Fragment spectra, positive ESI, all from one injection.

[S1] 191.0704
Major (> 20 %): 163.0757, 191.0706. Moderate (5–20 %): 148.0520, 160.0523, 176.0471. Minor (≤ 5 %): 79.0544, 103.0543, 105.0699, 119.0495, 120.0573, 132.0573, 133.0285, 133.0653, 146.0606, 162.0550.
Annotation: Peaks explained: 163.0757 C10H11O2+, 133.0653 C9H9O+, 105.0699 C8H9+. Ion formula C11H11O3+; adduct and structure open. Likely class: Cinnamic acids and derivatives. It comes off at 2.5 min.

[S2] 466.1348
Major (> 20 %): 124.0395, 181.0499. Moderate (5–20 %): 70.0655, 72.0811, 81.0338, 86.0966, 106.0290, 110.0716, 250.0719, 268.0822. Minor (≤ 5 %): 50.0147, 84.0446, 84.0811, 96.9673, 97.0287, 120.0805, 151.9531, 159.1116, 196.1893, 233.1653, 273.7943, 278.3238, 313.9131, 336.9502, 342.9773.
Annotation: Main product ions: 181.0499 C9H9O4+, 124.0395 C6H6NO2+. Ion C21H24NO11+, likely [M+H]+ of C21H23NO11; structure open. Likely class: Tannins. It comes off at 2.3 min.

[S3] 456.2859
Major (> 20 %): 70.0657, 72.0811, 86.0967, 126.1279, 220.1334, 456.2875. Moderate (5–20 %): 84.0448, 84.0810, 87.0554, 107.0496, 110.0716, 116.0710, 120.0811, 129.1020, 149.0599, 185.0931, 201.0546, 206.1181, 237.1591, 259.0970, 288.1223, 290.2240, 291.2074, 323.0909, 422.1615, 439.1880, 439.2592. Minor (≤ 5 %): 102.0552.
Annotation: Main product ions: 220.1334 C13H18NO2+, 86.0967 C5H12N+, 72.0811 C4H10N+, 70.0657 C4H8N+. Ion formula C26H38N3O4+; adduct and structure open. Likely class: Phenols. It comes off at 2.9 min.

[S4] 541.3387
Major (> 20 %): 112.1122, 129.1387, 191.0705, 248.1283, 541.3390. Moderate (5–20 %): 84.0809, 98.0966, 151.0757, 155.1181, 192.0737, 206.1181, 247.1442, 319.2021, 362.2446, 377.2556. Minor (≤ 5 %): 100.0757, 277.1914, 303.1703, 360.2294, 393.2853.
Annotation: Fragments: 191.0705 C11H11O3+, 129.1387 C7H17N2+, 112.1122 C7H14N+. Ion C30H45N4O5+, likely [M+H]+ of C30H44N4O5; structure open. It comes off at 2.5 min.

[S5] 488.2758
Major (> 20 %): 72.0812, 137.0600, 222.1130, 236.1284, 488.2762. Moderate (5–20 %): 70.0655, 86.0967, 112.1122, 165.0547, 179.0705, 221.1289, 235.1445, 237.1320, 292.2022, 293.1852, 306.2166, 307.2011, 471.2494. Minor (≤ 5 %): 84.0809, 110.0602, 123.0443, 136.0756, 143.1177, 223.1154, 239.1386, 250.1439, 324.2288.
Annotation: Main product ions: 236.1284 C13H18NO3+, 222.1130 C12H16NO3+, 72.0812 C4H10N+. Ion formula C26H38N3O6+; adduct and structure open. Likely class: Phenols. It comes off at 2.6 min.

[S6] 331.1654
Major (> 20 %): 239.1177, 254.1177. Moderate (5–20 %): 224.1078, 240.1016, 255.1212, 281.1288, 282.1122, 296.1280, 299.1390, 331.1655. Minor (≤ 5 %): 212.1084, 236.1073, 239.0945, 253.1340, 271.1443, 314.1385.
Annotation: Peaks explained: 299.1390 C17H19N2O3+, 296.1280 C18H18NO3+, 282.1122 C17H16NO3+, 254.1177 C16H16NO2+, 239.1177 C15H15N2O+, 224.1078 C15H14NO+. Ion C18H23N2O4+, likely [M+H]+ of C18H22N2O4; structure open. It comes off at 2.3 min.

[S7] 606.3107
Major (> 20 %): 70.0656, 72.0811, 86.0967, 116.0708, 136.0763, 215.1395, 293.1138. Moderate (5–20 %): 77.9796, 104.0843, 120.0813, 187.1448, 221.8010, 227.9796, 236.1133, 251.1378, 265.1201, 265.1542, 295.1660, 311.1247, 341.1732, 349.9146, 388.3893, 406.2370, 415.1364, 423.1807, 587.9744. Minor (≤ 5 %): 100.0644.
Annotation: Peaks explained: 215.1395 C10H19N2O3+, 70.0656 C4H8N+. Ion C29H44N5O9+, likely [M+H]+ of C29H43N5O9; structure open. Likely class: Polypeptides. It comes off at 2.9 min.
Possible structures for C29H43N5O9 [M+H]+ (probability): CC(C)C(NC(=O)C1CCCN1C(=O)C(NC(=O)C(CCC(=O)O)NC(=O)C(N)Cc1ccc(O)cc1)C(C)C)C(=O)O (in silico) (0.20); something else (0.80)

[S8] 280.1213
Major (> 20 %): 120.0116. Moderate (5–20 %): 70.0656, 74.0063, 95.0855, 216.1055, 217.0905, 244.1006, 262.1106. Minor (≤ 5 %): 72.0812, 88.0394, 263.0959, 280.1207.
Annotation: Ion C11H22NO5S+, likely [M+H]+ of C11H21NO5S; structure open. Likely class: Carboxylic acids and derivatives. It comes off at 2.2 min.
Possible structures for C11H21NO5S [M+H]+ (probability): CCCCCC(O)C(SCC(N)C(=O)O)C(=O)O (in silico) (0.12); something else (0.88)

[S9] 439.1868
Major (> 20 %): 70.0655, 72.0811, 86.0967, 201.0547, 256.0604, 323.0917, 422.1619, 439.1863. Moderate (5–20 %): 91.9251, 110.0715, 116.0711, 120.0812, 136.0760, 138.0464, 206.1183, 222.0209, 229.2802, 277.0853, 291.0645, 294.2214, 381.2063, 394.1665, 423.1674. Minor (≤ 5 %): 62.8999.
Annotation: Fragments: 422.1619 C24H24NO6+, 323.0917 C19H15O5+, 201.0547 C12H9O3+, 72.0811 C4H10N+. Ion formula probably C24H27N2O6+. It comes off at 2.2 min.

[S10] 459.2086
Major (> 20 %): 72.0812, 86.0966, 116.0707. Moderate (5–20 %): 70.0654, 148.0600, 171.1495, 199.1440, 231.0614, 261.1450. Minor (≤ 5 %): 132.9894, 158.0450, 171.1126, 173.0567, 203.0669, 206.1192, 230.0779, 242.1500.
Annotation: Fragment formulas: 116.0707 C5H10NO2+, 86.0966 C5H12N+, 72.0812 C4H10N+. Ion C19H31N4O9+, likely [M+H]+ of C19H30N4O9; structure open. Likely class: Polypeptides. It comes off at 2.2 min.
Possible structures for C19H30N4O9 [M+H]+ (probability): CC(C)CC(NC(=O)C(CC(=O)O)NC(=O)C(N)CC(=O)O)C(=O)N1CCCC1C(=O)O (in silico) (0.05); CCC(C)C(NC(=O)C(CC(=O)O)NC(=O)C(N)CC(=O)O)C(=O)N1CCCC1C(=O)O (in silico) (0.05); something else (0.90)

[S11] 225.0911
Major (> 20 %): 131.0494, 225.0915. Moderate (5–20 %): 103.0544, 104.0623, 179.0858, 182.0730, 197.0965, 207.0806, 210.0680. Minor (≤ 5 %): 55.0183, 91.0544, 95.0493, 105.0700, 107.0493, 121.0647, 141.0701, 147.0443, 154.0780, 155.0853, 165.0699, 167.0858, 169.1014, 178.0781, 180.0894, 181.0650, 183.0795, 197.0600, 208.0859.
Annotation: Main product ions: 197.0965 C14H13O+, 179.0858 C14H11+, 131.0494 C9H7O+, 103.0544 C8H7+. Ion formula C15H13O2+; adduct and structure open. It comes off at 2.4 min.

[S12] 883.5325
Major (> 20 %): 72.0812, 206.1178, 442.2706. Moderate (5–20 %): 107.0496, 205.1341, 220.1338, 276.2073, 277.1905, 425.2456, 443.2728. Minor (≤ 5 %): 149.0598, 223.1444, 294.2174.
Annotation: Assigned ions: 442.2706 C25H36N3O4+, 276.2073 C16H26N3O+, 220.1338 C13H18NO2+, 206.1178 C12H16NO2+, 205.1341 C12H17N2O+, 72.0812 C4H10N+. Ion formula C50H71N6O8+; adduct and structure open. It comes off at 2.7 min.

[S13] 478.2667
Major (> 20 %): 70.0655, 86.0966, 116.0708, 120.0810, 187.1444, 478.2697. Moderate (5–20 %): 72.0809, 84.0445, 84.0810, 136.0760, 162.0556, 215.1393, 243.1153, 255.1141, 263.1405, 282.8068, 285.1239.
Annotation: Ion formula C26H37N3NaO4+; adduct and structure open. Another ion of the same compound would help confirm this. It comes off at 2.9 min.

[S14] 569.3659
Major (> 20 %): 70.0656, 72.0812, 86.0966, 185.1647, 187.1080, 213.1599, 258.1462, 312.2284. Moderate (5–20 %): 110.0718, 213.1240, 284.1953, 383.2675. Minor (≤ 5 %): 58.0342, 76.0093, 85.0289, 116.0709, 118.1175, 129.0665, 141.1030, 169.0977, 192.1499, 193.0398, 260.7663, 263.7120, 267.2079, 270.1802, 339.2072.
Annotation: Fragments: 213.1599 C11H21N2O2+, 187.1080 C8H15N2O3+, 185.1647 C10H21N2O+, 70.0656 C4H8N+. Ion C27H49N6O7+, likely [M+H]+ of C27H48N6O7; structure open. Likely class: Polypeptides. It comes off at 2.5 min.

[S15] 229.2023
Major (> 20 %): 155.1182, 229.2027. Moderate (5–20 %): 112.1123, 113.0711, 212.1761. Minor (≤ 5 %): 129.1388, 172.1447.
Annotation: Ion C11H25N4O+, likely [M+H]+ of C11H24N4O; structure open. It comes off at 2.4 min.
Possible structures for C11H24N4O [M+H]+ (probability): NCCCNCCCCN1CCCNC1=O (in silico) (0.15); N-(3-aminopropyl)-N'-(3-isocyanatopropyl)butane-1,4-diamine, NCCCNCCCCNCCCN=C=O (0.03); something else (0.82)

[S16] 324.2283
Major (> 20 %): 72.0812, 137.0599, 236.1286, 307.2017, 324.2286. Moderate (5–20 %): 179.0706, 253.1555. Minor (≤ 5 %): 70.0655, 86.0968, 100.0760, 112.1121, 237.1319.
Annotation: Main product ions: 307.2017 C17H27N2O3+, 253.1555 C13H21N2O3+, 236.1286 C13H18NO3+, 179.0706 C10H11O3+, 137.0599 C8H9O2+, 72.0812 C4H10N+. Ion C17H30N3O3+, likely [M+H]+ of C17H29N3O3; structure open. Likely class: Phenols. It comes off at 2.8 min.
Possible structures for C17H29N3O3 [M+H]+ (probability): COc1cc(CCC(=O)NCCCNCCCCN)ccc1O (in silico) (0.19); COc1cc(CCC(=O)NCCCCNCCCN)ccc1O (in silico) (0.03); something else (0.78)

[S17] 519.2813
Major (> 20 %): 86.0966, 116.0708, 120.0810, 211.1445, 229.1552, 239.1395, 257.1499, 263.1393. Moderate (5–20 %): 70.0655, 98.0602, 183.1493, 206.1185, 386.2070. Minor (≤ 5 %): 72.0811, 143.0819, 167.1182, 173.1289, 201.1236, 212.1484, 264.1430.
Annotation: Peaks explained: 263.1393 C14H19N2O3+, 239.1395 C12H19N2O3+, 211.1445 C11H19N2O2+, 120.0810 C8H10N+, 116.0708 C5H10NO2+, 86.0966 C5H12N+. Ion C26H39N4O7+, likely [M+H]+ of C26H38N4O7; structure open. Likely class: Carboxylic acids and derivatives. It comes off at 3.0 min.

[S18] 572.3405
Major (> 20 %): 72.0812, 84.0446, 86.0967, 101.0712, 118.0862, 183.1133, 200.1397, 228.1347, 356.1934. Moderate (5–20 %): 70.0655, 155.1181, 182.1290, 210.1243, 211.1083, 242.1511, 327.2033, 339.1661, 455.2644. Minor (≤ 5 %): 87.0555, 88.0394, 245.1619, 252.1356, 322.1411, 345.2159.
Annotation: Main product ions: 356.1934 C15H26N5O5+, 200.1397 C9H18N3O2+, 101.0712 C4H9N2O+. Ion C25H46N7O8+, likely [M+H]+ of C25H45N7O8; structure open. It comes off at 2.7 min.

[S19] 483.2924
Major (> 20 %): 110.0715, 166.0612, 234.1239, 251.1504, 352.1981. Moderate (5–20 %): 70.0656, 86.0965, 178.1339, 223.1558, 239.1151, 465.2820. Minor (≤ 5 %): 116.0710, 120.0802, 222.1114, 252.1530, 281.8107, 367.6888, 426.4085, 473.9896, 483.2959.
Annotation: Fragment formulas: 166.0612 C7H8N3O2+, 110.0715 C5H8N3+. Ion C22H39N6O6+, likely [M+H]+ of C22H38N6O6; structure open. Likely class: Polypeptides. It comes off at 2.5 min.

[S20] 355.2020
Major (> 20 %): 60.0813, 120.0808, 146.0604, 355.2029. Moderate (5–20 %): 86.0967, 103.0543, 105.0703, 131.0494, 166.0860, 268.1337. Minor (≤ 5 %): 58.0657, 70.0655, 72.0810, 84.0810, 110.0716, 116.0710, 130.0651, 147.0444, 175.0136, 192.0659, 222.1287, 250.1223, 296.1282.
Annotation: Fragments: 166.0860 C9H12NO2+, 146.0604 C9H8NO+, 120.0808 C8H10N+, 105.0703 C8H9+, 103.0543 C8H7+, 60.0813 C3H10N+. Ion C21H27N2O3+, likely [M]+ of C21H27N2O3; structure open. Likely class: Carboxylic acids and derivatives. It comes off at 3.0 min.
Possible structures for C21H27N2O3 [M]+ (probability): C[N+](C)(C)C(Cc1ccccc1)C(=O)NC(Cc1ccccc1)C(=O)O (in silico) (0.22); something else (0.78)

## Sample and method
Organism or sample type: Mus musculus
Mass spectrometer: Q Exactive
Preparation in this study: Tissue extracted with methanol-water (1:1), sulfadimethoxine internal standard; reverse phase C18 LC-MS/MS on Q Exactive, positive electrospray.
Extract: methanol-water (1:1)
Method: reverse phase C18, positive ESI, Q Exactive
Project: ABX 3D Mouse Plates 1-16
Tags: 3DMouse
Repository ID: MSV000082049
